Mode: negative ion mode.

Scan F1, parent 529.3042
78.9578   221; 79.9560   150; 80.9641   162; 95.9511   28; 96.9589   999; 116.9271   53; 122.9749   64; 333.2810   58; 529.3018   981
Ion C24H49O10S-, likely [M-H]- of C24H50O10S; structure open. Class: Organic sulfuric acids and derivatives.
Peak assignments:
- 80.9641 HO3S-
- 96.9589 HO4S-
- 122.9749 C2H3O4S-
- 333.2810 C19H41O2S-
- 529.3018 C24H49O10S- precursor
Possible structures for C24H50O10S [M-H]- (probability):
- CCCCCCCCCCCCOCCOCCOCCOCCOCCOCCOS(=O)(=O)O 48%
- none of these 52%

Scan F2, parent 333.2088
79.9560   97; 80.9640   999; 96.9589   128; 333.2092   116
Ion C17H33O4S-, likely [M-H]- of C17H34O4S; structure open.
Peak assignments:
- 80.9640 HO3S-
- 96.9589 HO4S-
- 333.2092 C17H33O4S- precursor

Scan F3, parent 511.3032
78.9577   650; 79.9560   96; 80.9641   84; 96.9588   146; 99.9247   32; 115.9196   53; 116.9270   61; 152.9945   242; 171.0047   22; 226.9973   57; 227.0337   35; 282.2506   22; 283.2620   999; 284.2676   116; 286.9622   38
[M-H]- of LPG 18:0, C24H49O9P (rule-based lipid annotation).
Peak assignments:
- 78.9577 O3P-
- 152.9945 C3H6O5P-
- 283.2620 C18H35O2-

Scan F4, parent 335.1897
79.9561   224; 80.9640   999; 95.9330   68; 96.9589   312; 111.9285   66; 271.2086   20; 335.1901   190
Ion C16H31O5S-, likely [M-H]- of C16H32O5S; structure open.
Peak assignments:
- 80.9640 HO3S-
- 96.9589 HO4S-
- 335.1901 C16H31O5S- precursor
Possible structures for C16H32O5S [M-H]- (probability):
- 2-sulfohexadecanoic acid, CCCCCCCCCCCCCCC(C(=O)O)S(=O)(=O)O 13%
- 3-sulfohexadecanoic acid, CCCCCCCCCCCCCC(CC(=O)O)S(=O)(=O)O 8%
- 1-hydroxy-3-oxohexadecane-1-sulfonic acid, CCCCCCCCCCCCCC(=O)CC(O)S(=O)(=O)O 6%
- 2-hydroxy-3-oxohexadecane-2-sulfonic acid, CCCCCCCCCCCCCC(=O)C(C)(O)S(=O)(=O)O 5%
- none of these 68%

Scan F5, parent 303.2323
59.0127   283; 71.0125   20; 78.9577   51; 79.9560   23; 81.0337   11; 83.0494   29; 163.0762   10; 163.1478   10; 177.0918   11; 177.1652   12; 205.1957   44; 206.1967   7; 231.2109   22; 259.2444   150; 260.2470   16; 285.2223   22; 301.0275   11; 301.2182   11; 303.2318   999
The ion is C20H31O2-. Class: Fatty Acyls.
Peak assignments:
- 59.0127 C2H3O2-
- 71.0125 C3H3O2-
- 83.0494 C5H7O-
- 231.2109 C17H27- (C3H4O2 lost)
- 303.2318 C20H31O2- precursor

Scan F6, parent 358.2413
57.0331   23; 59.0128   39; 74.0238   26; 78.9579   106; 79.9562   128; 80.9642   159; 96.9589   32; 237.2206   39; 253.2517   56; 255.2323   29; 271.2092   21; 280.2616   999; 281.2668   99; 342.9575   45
Ion C19H36NO3S-, likely [M-H]- of C19H37NO3S; structure open. Class: Carboxylic acids and derivatives.
Peak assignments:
- 80.9642 HO3S-
- 253.2517 C17H33O-
- 280.2616 C18H34NO- (CH2O2S lost)
Possible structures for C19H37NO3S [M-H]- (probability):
- N-palmitoyl-cysteine, CCCCCCCCCCCCCCCC(=O)NC(CS)C(=O)O 46%
- none of these 54%

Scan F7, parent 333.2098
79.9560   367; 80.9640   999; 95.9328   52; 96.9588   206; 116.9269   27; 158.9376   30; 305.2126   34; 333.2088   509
Ion C17H33O4S-, likely [M-H]- of C17H34O4S; structure open.
Peak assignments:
- 80.9640 HO3S-
- 96.9588 HO4S-
- 333.2088 C17H33O4S- precursor

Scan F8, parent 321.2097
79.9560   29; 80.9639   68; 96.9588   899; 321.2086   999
Ion C16H33O4S-, likely [M-H]- of C16H34O4S; structure open.
Peak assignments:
- 80.9639 HO3S-
- 96.9588 HO4S-
- 321.2086 C16H33O4S- precursor

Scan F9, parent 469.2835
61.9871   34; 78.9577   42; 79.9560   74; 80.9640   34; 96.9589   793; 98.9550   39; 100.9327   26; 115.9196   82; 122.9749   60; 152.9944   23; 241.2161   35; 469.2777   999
Ion C22H45O8S-, likely [M-H]- of C22H46O8S; structure open. Class: Organic sulfuric acids and derivatives.
Peak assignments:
- 80.9640 HO3S-
- 96.9589 HO4S-
- 122.9749 C2H3O4S-
- 241.2161 C15H29O2-
- 469.2777 C22H45O8S- precursor
Possible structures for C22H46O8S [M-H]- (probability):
- CCCCCCCCCCCCCCOCCOCCOCCOCCOS(=O)(=O)O 51%
- none of these 49%

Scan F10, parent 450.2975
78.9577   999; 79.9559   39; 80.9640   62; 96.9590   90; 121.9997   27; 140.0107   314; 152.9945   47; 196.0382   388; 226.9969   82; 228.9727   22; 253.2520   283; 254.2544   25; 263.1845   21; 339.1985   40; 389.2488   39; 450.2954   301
The ion is C22H45NO6P-. Class: Glycerophospholipids.
Peak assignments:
- 78.9577 O3P-
- 140.0107 C2H7NO4P-
- 152.9945 C3H6O5P-
- 253.2520 C17H33O-
- 450.2954 C22H45NO6P- precursor

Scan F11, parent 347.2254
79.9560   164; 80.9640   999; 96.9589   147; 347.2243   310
Ion C18H35O4S-, likely [M-H]- of C18H36O4S; structure open. Class: Organic sulfonic acids and derivatives.
Peak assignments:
- 80.9640 HO3S-
- 96.9589 HO4S-
- 347.2243 C18H35O4S- precursor

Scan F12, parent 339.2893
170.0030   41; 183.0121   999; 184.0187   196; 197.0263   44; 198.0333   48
Unassigned.

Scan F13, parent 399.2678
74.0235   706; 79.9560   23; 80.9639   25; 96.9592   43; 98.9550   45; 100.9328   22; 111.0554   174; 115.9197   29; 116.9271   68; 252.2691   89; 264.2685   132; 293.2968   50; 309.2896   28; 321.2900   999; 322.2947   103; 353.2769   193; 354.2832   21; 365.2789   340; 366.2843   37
Ion C21H39N2O3S-, likely [M-H]- of C21H40N2O3S; structure open. Class: Carboxylic acids and derivatives.
Peak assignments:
- 74.0235 C2H4NO2-
- 111.0554 C5H7N2O-
- 264.2685 C18H34N-
- 321.2900 C20H37N2O- (CH2O2S lost)
- 353.2769 C20H37N2O3- (CH2S lost)
- 365.2789 C21H37N2O3- (H2S lost)

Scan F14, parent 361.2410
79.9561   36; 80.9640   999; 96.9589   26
Ion C19H37O4S-, likely [M-H]- of C19H38O4S; structure open.
Peak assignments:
- 80.9640 HO3S-

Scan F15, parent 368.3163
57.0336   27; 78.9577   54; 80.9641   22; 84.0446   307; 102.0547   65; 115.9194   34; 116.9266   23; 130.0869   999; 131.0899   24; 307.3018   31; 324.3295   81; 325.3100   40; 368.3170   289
Ion C22H42NO3-, likely [M-H]- of C22H43NO3; structure open. Class: Carboxylic acids and derivatives.
Peak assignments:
- 84.0446 C4H6NO-
- 102.0547 C4H8NO2-
- 130.0869 C6H12NO2-
- 325.3100 C21H41O2- (HNCO lost)
- 368.3170 C22H42NO3- precursor
Possible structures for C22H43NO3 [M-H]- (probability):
- Leu-C16:0, CCCCCCCCCCCCCCCC(=O)NC(CC(C)C)C(=O)O 30%
- N-Palmitoyl isoleucine, CCCCCCCCCCCCCCCC(=O)NC(C(=O)O)C(C)CC 13%
- 6-(hexadecanoylamino)hexanoic acid, CCCCCCCCCCCCCCCC(=O)NCCCCCC(=O)O 4%
- none of these 53%

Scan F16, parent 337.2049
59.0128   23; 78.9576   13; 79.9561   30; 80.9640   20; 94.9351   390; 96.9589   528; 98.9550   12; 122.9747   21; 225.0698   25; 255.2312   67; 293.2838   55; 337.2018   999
Ion C16H33O5S-, likely [M-H]- of C16H34O5S; structure open. Class: Organic sulfuric acids and derivatives.
Peak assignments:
- 59.0128 C2H3O2-
- 96.9589 HO4S-
- 255.2312 C16H31O2- (H2O3S lost)
- 337.2018 C16H33O5S- precursor
Possible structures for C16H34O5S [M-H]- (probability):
- 2-tetradecoxyethyl hydrogen sulfate, CCCCCCCCCCCCCCOCCOS(=O)(=O)O 43%
- none of these 57%

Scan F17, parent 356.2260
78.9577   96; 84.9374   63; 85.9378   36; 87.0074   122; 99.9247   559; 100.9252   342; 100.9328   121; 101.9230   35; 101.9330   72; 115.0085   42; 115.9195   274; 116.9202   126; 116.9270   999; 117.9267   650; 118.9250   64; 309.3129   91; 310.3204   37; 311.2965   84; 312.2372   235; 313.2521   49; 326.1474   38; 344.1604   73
No confident match or formula.

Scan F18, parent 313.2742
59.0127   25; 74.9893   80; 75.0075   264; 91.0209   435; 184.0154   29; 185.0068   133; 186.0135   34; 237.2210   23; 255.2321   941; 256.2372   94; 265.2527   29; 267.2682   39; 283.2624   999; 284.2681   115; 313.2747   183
The ion is C19H37O3-.
Peak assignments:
- 75.0075 C2H3O3-
- 255.2321 C16H31O2- (C3H6O lost)
- 283.2624 C18H35O2- (CH2O lost)
- 313.2747 C19H37O3- precursor

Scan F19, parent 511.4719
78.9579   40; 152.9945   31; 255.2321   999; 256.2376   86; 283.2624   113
The ion is C32H63O4-.
Peak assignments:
- 255.2321 C16H31O2-
- 283.2624 C18H35O2-

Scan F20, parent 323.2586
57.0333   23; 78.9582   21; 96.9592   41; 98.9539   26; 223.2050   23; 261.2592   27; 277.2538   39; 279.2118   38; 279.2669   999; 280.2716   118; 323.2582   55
The ion is C20H35O3-.
Peak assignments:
- 279.2669 C19H35O- (CO2 lost)
- 323.2582 C20H35O3- precursor

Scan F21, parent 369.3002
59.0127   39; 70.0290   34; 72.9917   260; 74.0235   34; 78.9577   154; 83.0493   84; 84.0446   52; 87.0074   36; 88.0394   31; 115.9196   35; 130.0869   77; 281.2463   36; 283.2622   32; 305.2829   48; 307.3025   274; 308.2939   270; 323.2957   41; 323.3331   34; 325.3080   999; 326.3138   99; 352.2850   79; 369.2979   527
Ion C22H41O4-, likely [M-H]- of C22H42O4; structure open. Class: Fatty Acyls.
Peak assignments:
- 72.9917 C2HO3-
- 83.0493 C5H7O-
- 305.2829 C21H37O- (CH2O2 + H2O lost)
- 325.3080 C21H41O2- (CO2 lost)
- 369.2979 C22H41O4- precursor
Possible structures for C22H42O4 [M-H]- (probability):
- Docosanedioate, O=C(O)CCCCCCCCCCCCCCCCCCCCC(=O)O 24%
- none of these 76%

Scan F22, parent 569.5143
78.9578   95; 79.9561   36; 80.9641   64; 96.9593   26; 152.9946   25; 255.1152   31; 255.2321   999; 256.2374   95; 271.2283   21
The ion is C35H69O5-.
Peak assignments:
- 255.2321 C16H31O2-

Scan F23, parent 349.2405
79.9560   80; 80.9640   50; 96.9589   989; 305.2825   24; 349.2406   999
Ion C18H37O4S-, likely [M-H]- of C18H38O4S; structure open.
Peak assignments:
- 80.9640 HO3S-
- 96.9589 HO4S-
- 349.2406 C18H37O4S- precursor
Possible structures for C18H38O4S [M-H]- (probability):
- Sulfuric acid, monooctadecyl ester, CCCCCCCCCCCCCCCCCCOS(=O)(=O)O 30%
- 2-heptylundecyl hydrogen sulfate, CCCCCCCCCC(CCCCCCC)COS(=O)(=O)O 11%
- 1-hydroxyoctadecane-1-sulfonic acid, CCCCCCCCCCCCCCCCCC(O)S(=O)(=O)O 6%
- 2-octyldecyl hydrogen sulfate, CCCCCCCCC(CCCCCCCC)COS(=O)(=O)O 4%
- 2-hexyldodecyl hydrogen sulfate, CCCCCCCCCCC(CCCCCC)COS(=O)(=O)O 3%
- none of these 46%

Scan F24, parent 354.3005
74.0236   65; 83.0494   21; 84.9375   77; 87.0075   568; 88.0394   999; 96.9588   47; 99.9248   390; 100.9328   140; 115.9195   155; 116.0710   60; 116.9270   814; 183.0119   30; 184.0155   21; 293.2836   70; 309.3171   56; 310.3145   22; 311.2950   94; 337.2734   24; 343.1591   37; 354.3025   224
Ion C21H40NO3-, likely [M-H]- of C21H41NO3; structure open. Class: Carboxylic acids and derivatives.
Peak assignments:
- 74.0236 C2H4NO2-
- 87.0075 C3H3O3-
- 88.0394 C3H6NO2-
- 116.0710 C5H10NO2-
- 293.2836 C20H37O- (CH3NO2 lost)
- 354.3025 C21H40NO3- precursor
Possible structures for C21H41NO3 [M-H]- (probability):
- 2-[methyl(octadecanoyl)amino]acetic acid, CCCCCCCCCCCCCCCCCC(=O)N(C)CC(=O)O 40%
- N-Stearoyl alanine, CCCCCCCCCCCCCCCCCC(=O)NC(C)C(=O)O 13%
- none of these 47%

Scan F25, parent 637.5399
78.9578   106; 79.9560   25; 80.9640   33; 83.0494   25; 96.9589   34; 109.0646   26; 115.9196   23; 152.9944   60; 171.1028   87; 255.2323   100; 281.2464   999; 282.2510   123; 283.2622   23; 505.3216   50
The ion is C39H73O6-.
Peak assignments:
- 281.2464 C18H33O2-

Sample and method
Source given for the study: Rattus norvegicus
Mass spectrometer: Thermo Q Exactive HF-X Orbitrap
Sample: method: negative ion mode, reversed phase HSS T3; material: Rat H9C2 cell line; chromatography: Reversed phase; ACQUITY UPLC HSS T3 (100 x 2.1mm,1.8um)
Project: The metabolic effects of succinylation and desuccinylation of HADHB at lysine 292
